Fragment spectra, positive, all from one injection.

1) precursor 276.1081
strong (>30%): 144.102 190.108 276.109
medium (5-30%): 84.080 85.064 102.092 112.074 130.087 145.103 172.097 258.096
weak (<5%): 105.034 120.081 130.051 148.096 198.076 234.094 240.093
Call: The ion is C11H18NO7+. Class: Carboxylic acids and derivatives. (p = 1.00). Eluted at 1.3 min.
Annotated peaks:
276.109: precursor
258.096: C11H16NO6+ (loss of H2O)
198.076: C9H12NO4+ (loss of C2H6O3)
190.108: C8H16NO4+ (loss of C3H2O3)
172.097: C8H14NO3+ (loss of C3H4O4)
144.102: C7H14NO2+ (loss of C4H4O5)
130.087: C6H12NO2+ (loss of C5H6O5)
102.092: C5H12NO+ (loss of C6H6O6)
85.064: C5H9O+ (loss of C6H9NO6)

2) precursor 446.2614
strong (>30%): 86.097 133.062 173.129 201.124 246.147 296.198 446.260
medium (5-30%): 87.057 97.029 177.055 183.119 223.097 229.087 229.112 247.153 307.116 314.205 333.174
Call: C19H36N5O7+; most likely C19H35N5O7 as [M+H]+. No structure assigned. (p = 0.95). Eluted at 1.6 min.
Annotated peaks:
446.260: precursor
229.087: C14H13O3+
201.124: C9H17N2O3+
177.055: C10H9O3+
173.129: C8H17N2O2+
133.062: C4H9N2O3+
97.029: C5H5O2+
86.097: C5H12N+

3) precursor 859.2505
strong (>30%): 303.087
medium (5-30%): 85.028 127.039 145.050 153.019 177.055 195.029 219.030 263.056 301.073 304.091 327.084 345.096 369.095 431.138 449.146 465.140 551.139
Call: C37H47O23+; most likely C37H46O23 as [M+H]+. No structure assigned. Class: Flavonoids. (p = 0.91). Eluted at 2.5 min.
Annotated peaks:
551.139: C25H27O14+
465.140: C22H25O11+
449.146: C22H25O10+
431.138: C15H27O14+
345.096: C18H17O7+
303.087: C16H15O6+
219.030: C11H7O5+
195.029: C9H7O5+
177.055: C10H9O3+
153.019: C7H5O4+
145.050: C6H9O4+
127.039: C6H7O3+
85.028: C4H5O2+

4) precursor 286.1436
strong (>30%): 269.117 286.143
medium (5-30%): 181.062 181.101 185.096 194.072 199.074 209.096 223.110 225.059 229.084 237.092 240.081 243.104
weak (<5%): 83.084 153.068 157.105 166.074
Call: The ion is C17H20NO3+. (p = 0.99). Eluted at 2.5 min.
Annotated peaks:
286.143: precursor
269.117: C17H17O3+ (loss of NH3)
237.092: C16H13O2+ (loss of CH7NO)
209.096: C15H13O+ (loss of C2H7NO2)
194.072: C14H10O+•
185.096: C13H13O+ (loss of C4H7NO2)
181.101: C14H13+ (loss of C3H7NO3)

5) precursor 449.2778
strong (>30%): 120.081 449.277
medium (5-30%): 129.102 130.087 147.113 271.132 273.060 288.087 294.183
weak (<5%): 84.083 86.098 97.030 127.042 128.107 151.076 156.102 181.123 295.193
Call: C23H37N4O5+; most likely C23H36N4O5 as [M+H]+. No structure assigned. (p = 0.94). Eluted at 2.5 min.
Ranked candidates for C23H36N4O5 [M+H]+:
CCC(C)C(NC(C)=O)C(=O)NC(Cc1ccccc1)C(=O)NC(CCCCN)C(=O)O (in silico) 0.12
CC(=O)NC(CC(C)C)C(=O)NC(Cc1ccccc1)C(=O)NC(CCCCN)C(=O)O (in silico) 0.08
none of these 0.80
Annotated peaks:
449.277: precursor
294.183: C17H26O4+•
271.132: C17H19O3+ (loss of C6H18N4O2)
181.123: C11H17O2+
156.102: C8H14NO2+
151.076: C9H11O2+
147.113: C6H15N2O2+
130.087: C6H12NO2+
129.102: C6H13N2O+
128.107: C7H14NO+
120.081: C8H10N+

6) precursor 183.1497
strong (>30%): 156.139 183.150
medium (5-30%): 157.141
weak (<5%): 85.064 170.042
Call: C10H19N2O+; most likely C10H18N2O as [M+H]+. No structure assigned. (p = 0.96). Eluted at 2.8 min.
Annotated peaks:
183.150: precursor
156.139: C9H18NO+ (loss of HCN)

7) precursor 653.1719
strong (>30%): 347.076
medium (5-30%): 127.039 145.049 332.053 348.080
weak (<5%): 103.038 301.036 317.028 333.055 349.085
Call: The ion is C29H33O17+. (p = 1.00). Eluted at 3.0 min.
Annotated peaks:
347.076: C17H15O8+
332.053: C16H12O8+•
145.049: C6H9O4+
127.039: C6H7O3+

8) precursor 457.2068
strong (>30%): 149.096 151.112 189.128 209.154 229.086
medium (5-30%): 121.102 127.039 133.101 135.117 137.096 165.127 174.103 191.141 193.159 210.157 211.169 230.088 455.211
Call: C22H33O10+; most likely C22H32O10 as [M+H]+. No structure assigned. (p = 0.93). Eluted at 3.0 min.
Ranked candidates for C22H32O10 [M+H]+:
CC1=CC(=O)CC(C)(C)C1C=CC(C)OC1OC(COC(=O)CC(=O)O)C(O)C(O)C1O (in silico) 0.19
none of these 0.81
Annotated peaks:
229.086: C14H13O3+
211.169: C13H23O2+
209.154: C13H21O2+
193.159: C13H21O+
189.128: C13H17O+
174.103: C12H14O+•
165.127: C11H17O+
151.112: C10H15O+
149.096: C10H13O+
137.096: C9H13O+
135.117: C10H15+
133.101: C10H13+
127.039: C6H7O3+
121.102: C9H13+

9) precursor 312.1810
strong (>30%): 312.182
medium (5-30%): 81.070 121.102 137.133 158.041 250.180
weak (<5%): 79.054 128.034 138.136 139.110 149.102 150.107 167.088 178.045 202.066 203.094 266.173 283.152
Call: The ion is C16H26NO5+. (p = 0.96). Eluted at 3.0 min.
Annotated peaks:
312.182: precursor
250.180: C15H24NO2+ (loss of CH2O3)
137.133: C10H17+ (loss of C6H9NO5)
128.034: C5H6NO3+ (loss of C11H20O2)
121.102: C9H13+ (loss of C7H13NO5)
81.070: C6H9+
79.054: C6H7+

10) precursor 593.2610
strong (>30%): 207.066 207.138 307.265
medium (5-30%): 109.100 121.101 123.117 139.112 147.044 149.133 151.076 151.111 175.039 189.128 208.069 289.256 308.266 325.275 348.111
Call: The ion is C30H41O12+. (p = 0.99). Eluted at 3.1 min.
Annotated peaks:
207.138: C13H19O2+
207.066: C11H11O4+
189.128: C13H17O+
175.039: C10H7O3+
151.111: C10H15O+
151.076: C9H11O2+
149.133: C11H17+
147.044: C9H7O2+
139.112: C9H15O+
123.117: C9H15+
121.101: C9H13+

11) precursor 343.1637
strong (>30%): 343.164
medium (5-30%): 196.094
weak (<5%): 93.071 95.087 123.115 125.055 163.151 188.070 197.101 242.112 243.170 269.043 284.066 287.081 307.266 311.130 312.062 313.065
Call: C17H24N2NaO4+; most likely C17H24N2O4 as [M+Na]+. No structure assigned. (p = 0.94). Eluted at 3.4 min.
Ranked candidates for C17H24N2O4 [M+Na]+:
CC(=O)NC(CC(C)C)C(=O)NC(Cc1ccccc1)C(=O)O 0.12
CC(NC(=O)C(C)(C)C)C(=O)NC(Cc1ccccc1)C(=O)O 0.04
none of these 0.84
Annotated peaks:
343.164: precursor
196.094: C8H15NNaO3+ (loss of C9H9NO)
188.070: C11H10NO2+ (loss of C6H14NNaO2)
125.055: C2H9N2O4+

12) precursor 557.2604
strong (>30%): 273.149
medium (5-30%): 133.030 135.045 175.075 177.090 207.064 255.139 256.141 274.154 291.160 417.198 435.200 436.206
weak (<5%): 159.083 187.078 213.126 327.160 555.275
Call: C27H41O12+; most likely C27H40O12 as [M+H]+. No structure assigned. (p = 0.92). Eluted at 3.5 min.
Annotated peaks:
435.200: C23H31O8+ (loss of C4H10O4)
417.198: C16H33O12+ (loss of C11H8)
291.160: C17H23O4+
273.149: C17H21O3+
255.139: C17H19O2+
207.064: C11H11O4+
177.090: C11H13O2+
175.075: C11H11O2+

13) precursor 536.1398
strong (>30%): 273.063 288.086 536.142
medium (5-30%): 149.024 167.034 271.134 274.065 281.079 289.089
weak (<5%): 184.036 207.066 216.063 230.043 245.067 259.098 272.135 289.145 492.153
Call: C24H26NO13+; most likely C24H25NO13 as [M+H]+. No structure assigned. (p = 0.91). Eluted at 3.6 min.
Annotated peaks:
536.142: precursor
288.086: C15H14NO5+
273.063: C14H11NO5+•
271.134: C17H19O3+
167.034: C8H7O4+
149.024: C8H5O3+

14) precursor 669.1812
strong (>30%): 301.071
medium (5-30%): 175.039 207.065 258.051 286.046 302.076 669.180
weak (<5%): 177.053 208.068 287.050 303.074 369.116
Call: The ion is C33H33O15+. Class: Flavonoids. (p = 0.99). Eluted at 3.7 min.
Annotated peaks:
669.180: precursor
301.071: C16H13O6+
286.046: C15H10O6+•
207.065: C11H11O4+
175.039: C10H7O3+

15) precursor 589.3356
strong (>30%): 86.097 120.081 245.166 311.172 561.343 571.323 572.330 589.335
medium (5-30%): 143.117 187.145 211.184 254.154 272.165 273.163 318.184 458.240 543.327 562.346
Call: C29H45N6O7+; most likely C29H44N6O7 as [M+H]+. No structure assigned. Class: Carboxylic acids and derivatives. (p = 0.97). Eluted at 4.5 min.
Annotated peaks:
589.335: precursor
572.330: C29H44N6O6+•
571.323: C29H43N6O6+ (loss of H2O)
543.327: C28H43N6O5+ (loss of CH2O2)
458.240: C23H32N5O5+ (loss of C6H13NO2)
311.172: C14H23N4O4+
273.163: C21H21+
272.165: C17H22NO2+
254.154: C17H20NO+
187.145: C9H19N2O2+
120.081: C8H10N+
86.097: C5H12N+

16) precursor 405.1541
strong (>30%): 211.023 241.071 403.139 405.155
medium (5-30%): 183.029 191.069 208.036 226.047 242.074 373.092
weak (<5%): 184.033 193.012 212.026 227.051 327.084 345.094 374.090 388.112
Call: C21H25O8+; most likely C21H24O8 as [M+H]+. No structure assigned. (p = 0.97). Eluted at 5.1 min.
Ranked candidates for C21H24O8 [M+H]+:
Citromitin, COc1ccc(C2CC(=O)c3c(OC)c(OC)c(OC)c(OC)c3O2)cc1OC 0.41
COc1c(C)cc(C2CC(=O)c3c(OC)c(OC)c(OC)c(OC)c3O2)cc1O 0.05
COc1ccc(C=CC(=O)c2c(O)c(OC)c(OC)c(OC)c2OC)cc1OC 0.05
none of these 0.49
Annotated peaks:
405.155: precursor
241.071: C11H13O6+ (loss of C10H12O2)
226.047: C10H10O6+•
211.023: C9H7O6+ (loss of C12H18O2)
191.069: C11H11O3+
183.029: C8H7O5+

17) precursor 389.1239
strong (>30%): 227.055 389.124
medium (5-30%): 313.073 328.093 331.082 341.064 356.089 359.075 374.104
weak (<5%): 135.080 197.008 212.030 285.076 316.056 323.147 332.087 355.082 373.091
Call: C20H21O8+; most likely C20H20O8 as [M+H]+. No structure assigned. (p = 0.95). Eluted at 5.6 min.
Annotated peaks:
389.124: precursor
373.091: C19H17O8+ (loss of CH4)
359.075: C18H15O8+ (loss of C2H6)
356.089: C19H16O7+•
355.082: C19H15O7+ (loss of CH6O)
341.064: C18H13O7+ (loss of C2H8O)
331.082: C17H15O7+ (loss of C3H6O)
328.093: C18H16O6+•
285.076: C16H13O5+ (loss of C4H8O3)
227.055: C10H11O6+ (loss of C10H10O2)
197.008: C8H5O6+ (loss of C12H16O2)
135.080: C9H11O+

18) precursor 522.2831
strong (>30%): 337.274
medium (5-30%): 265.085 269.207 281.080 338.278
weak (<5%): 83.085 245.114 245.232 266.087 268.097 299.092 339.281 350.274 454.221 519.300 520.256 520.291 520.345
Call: The ion is C24H45NO9P+. Class: Glycerophospholipids. (p = 0.99). Eluted at 6.6 min.
Annotated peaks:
337.274: C21H37O3+ (loss of C3H8NO6P)
281.080: C17H13O4+
265.085: C10H18O6P+

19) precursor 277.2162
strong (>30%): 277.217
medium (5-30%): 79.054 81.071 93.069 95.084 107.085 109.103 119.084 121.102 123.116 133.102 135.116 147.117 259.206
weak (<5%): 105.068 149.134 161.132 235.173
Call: The ion is C18H29O2+. (p = 1.00). Eluted at 6.7 min.
Annotated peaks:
277.217: precursor
259.206: C18H27O+ (loss of H2O)
161.132: C12H17+ (loss of C6H12O2)
147.117: C11H15+ (loss of C7H14O2)
135.116: C10H15+ (loss of C8H14O2)
133.102: C10H13+ (loss of C8H16O2)
123.116: C9H15+ (loss of C9H14O2)
121.102: C9H13+ (loss of C9H16O2)
107.085: C8H11+ (loss of C10H18O2)
93.069: C7H9+ (loss of C11H20O2)
79.054: C6H7+ (loss of C12H22O2)

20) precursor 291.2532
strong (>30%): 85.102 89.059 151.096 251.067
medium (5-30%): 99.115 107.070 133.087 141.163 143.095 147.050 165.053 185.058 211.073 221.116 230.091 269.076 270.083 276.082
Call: C16H35O4+; most likely C16H34O4 as [M+H]+. No structure assigned. (p = 0.93). Eluted at 6.8 min.
Ranked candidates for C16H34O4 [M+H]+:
2-[2-(2-decoxyethoxy)ethoxy]ethanol, CCCCCCCCCCOCCOCCOCCO 0.15
none of these 0.85
Annotated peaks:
151.096: C6H15O4+ (loss of C10H20)
141.163: C10H21+ (loss of C6H14O4)
107.070: C4H11O3+ (loss of C12H24O)
85.102: C6H13+

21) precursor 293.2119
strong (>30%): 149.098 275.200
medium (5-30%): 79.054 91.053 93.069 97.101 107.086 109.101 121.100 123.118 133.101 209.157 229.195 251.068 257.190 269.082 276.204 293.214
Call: The ion is C18H29O3+. (p = 1.00). Eluted at 7.0 min.
Annotated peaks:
293.214: precursor
275.200: C18H27O2+ (loss of H2O)
257.190: C18H25O+ (loss of 2 H2O)
229.195: C17H25+ (loss of CH2O2 + H2O)
133.101: C10H13+ (loss of C8H16O3)
121.100: C9H13+ (loss of C9H16O3)
109.101: C8H13+ (loss of C10H16O3)
107.086: C8H11+ (loss of C10H18O3)
97.101: C7H13+ (loss of C11H16O3)
93.069: C7H9+
91.053: C7H7+
79.054: C6H7+

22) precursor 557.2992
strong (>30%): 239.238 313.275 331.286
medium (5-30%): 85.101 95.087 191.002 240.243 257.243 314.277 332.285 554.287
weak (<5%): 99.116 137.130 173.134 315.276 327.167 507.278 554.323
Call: C25H49O11S+; most likely C25H48O11S as [M+H]+. No structure assigned. Class: Glycerolipids. (p = 0.96). Eluted at 7.3 min.
Annotated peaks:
313.275: C19H37O3+
239.238: C16H31O+
191.002: C6H7O5S+
85.101: C6H13+

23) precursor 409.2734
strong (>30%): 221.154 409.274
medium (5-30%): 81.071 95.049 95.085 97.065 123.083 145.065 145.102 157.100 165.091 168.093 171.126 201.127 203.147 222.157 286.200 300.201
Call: The ion is C27H37O3+. (p = 0.90). Eluted at 8.2 min.
Annotated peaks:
409.274: precursor
221.154: C14H21O2+ (loss of C13H16O)
201.127: C14H17O+
168.093: C13H12+•
165.091: C10H13O2+
145.102: C11H13+
145.065: C10H9O+
97.065: C6H9O+
95.085: C7H11+
95.049: C6H7O+
81.071: C6H9+

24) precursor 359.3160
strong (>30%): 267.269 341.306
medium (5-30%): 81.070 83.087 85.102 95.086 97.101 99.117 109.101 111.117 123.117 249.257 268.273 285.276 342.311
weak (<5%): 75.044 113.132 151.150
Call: Level 3: C21H42O4 | [M+H]+ | MG 18:0 or isomer. Eluted at 10.3 min.
Annotated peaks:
341.306: C21H41O3+ (loss of H2O)
267.269: C18H35O+ (loss of C3H8O3)
249.257: C18H33+ (loss of C3H10O4)
123.117: C9H15+
111.117: C8H15+
109.101: C8H13+
99.117: C7H15+
97.101: C7H13+
95.086: C7H11+
85.102: C6H13+
83.087: C6H11+
81.070: C6H9+
75.044: C3H7O2+

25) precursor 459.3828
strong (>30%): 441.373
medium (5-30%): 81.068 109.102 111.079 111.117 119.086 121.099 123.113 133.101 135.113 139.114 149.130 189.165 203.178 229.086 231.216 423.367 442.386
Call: The ion is C30H51O3+. (p = 1.00). Eluted at 10.6 min.
Annotated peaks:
441.373: C30H49O2+ (loss of H2O)
133.101: C10H13+
119.086: C9H11+
111.117: C8H15+
109.102: C8H13+

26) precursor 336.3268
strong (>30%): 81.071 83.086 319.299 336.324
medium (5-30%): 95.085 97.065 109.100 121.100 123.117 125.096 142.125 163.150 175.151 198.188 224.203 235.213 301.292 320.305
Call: The ion is C22H42NO+. (p = 0.95). Eluted at 10.6 min.
Annotated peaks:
336.324: precursor
319.299: C22H39O+ (loss of NH3)
125.096: C8H13O+
123.117: C9H15+
121.100: C9H13+
97.065: C6H9O+
95.085: C7H11+
83.086: C6H11+
81.071: C6H9+

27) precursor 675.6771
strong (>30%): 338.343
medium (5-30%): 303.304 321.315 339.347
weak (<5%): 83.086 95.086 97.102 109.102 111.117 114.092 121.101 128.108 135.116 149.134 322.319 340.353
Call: The ion is C44H87N2O2+. (p = 0.99). Eluted at 11.3 min.
Annotated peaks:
338.343: C22H44NO+
321.315: C22H41O+
303.304: C22H39+

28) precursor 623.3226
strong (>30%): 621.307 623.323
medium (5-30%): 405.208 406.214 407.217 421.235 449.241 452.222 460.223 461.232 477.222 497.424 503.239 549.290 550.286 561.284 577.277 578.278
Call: Unknown. Eluted at 11.7 min.

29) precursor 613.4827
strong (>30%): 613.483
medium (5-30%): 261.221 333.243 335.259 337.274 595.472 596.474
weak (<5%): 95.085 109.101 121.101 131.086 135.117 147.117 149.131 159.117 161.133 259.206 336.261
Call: The ion is C39H65O5+. (p = 1.00). Eluted at 11.9 min.
Annotated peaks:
613.483: precursor
595.472: C39H63O4+ (loss of H2O)
337.274: C21H37O3+
335.259: C21H35O3+
333.243: C21H33O3+
261.221: C18H29O+
259.206: C18H27O+
161.133: C12H17+
159.117: C12H15+
147.117: C11H15+
135.117: C10H15+
131.086: C10H11+
121.101: C9H13+
109.101: C8H13+
95.085: C7H11+

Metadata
Source: Citrus sinensis
Acquired on: maXis 4G
Preparation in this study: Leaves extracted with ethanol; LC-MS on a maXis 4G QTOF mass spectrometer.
Material: leaf
Extract: ethanol
Method: maXis 4G LC-MS
Project: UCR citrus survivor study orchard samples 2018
